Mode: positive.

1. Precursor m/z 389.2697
95.0862 7 C7H11+
101.0603 12 C5H9O2+
145.1017 11 C11H13+
157.1016 8 C12H13+
159.1174 12 C12H15+
197.1331 10 C15H17+
211.1487 10 C16H19+
225.1635 7
229.1595 7 C16H21O+
245.1543 10 C16H21O2+
253.1958 7 C19H25+
259.1699 15 C17H23O2+
283.2059 8 C20H27O+
335.2381 32 C24H31O+ (3 H2O lost)
353.2484 100 C24H33O2+ (2 H2O lost)
354.2516 7
371.2589 100 C24H35O3+ (H2O lost)
372.2629 8
Composition C24H37O4+; not identified further. Likely class: Steroids and steroid derivatives. (p = 1.00). Retention time: 1153 s.

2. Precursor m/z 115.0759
55.0552 17 C4H7+ (C2H4O2 lost)
57.0344 6 C3H5O+ (C3H6O lost)
59.0501 4 C3H7O+ (C3H4O lost)
69.0708 100 C5H9+ (CH2O2 lost)
73.0657 16 C4H9O+ (C2H2O lost)
75.0269 18
79.0552 4 C6H7+ (2 H2O lost)
93.0372 14
97.0656 37 C6H9O+ (H2O lost)
115.0759 18 precursor
Likely formula C6H10O2 ([M+H]+, ion C6H11O2+). (p = 0.98). Retention time: 1158 s.
Chance of each structure for C6H10O2 [M+H]+: hex-4-enoic acid, CC=CCCC(=O)O (0.07) | 4-methyl-4-pentenoic acid, C=C(C)CCC(=O)O (0.05) | Hexane-2,5-dione, CC(=O)CCC(C)=O (0.05) | not listed (0.83)

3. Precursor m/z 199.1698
55.0553 23 C4H7+
56.9544 5
57.0708 6 C4H9+
69.0708 100 C5H9+
83.0864 18 C6H11+
95.0860 4 C7H11+
108.8712 5
111.0812 6 C7H11O+ (C5H12O lost)
111.1175 56 C8H15+ (C4H8O2 lost)
123.0813 6
143.9551 5
199.1702 5 precursor
Composition C12H23O2+; not identified further. (p = 1.00). Retention time: 1159 s.

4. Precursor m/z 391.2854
81.0707 8
95.0863 7 C7H11+
105.0704 10 C8H9+
107.0863 8 C8H11+
133.1015 7 C10H13+
145.1016 8 C11H13+
147.1175 7 C11H15+
149.0238 9
159.1173 18 C12H15+
161.1327 7 C12H17+
199.1491 9 C15H19+
213.1643 14 C16H21+
227.1803 8 C17H23+
309.2587 7 C23H33+ (CH6O4 lost)
319.2425 8 C24H31+ (H8O4 lost)
337.2538 14 C24H33O+ (3 H2O lost)
355.2640 100 C24H35O2+ (2 H2O lost)
373.2743 8
Level 2: cholic acid | C24H40O5 | [M+H-H2O]+ | CC(CCC(=O)O)C1CCC2C3C(O)CC4CC(O)CCC4(C)C3CC(O)C12C Alternative with the same formula: CC(CCC(=O)O)C1CCC2(O)C3C(O)CC4CC(O)CCC4(C)C3CCC12C. Class: Lipids and lipid-like molecules / Steroids and steroid derivatives. Retention time: 1161 s.

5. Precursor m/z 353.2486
71.0866 5 C5H11+
81.0706 25 C6H9+
83.0865 7 C6H11+
95.0862 21 C7H11+
124.0394 5
145.1011 7 C11H13+
157.1020 10 C12H13+
197.1331 5 C15H17+
213.1621 5
253.1585 7
335.2371 10 C24H31O+ (H2O lost)
353.2477 100 precursor
Tentative composition C24H33O2+. (p = 0.74). Retention time: 1162 s.

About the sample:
Species: Mus musculus
Mass spectrometer: Q-Exactive
Study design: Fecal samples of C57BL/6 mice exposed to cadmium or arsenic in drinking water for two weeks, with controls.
Run details: method: nanoLC Q-Exactive positive DDA; strain: C57BL/6; medium: drinking water; material: feces; time: 2 weeks exposure
Study: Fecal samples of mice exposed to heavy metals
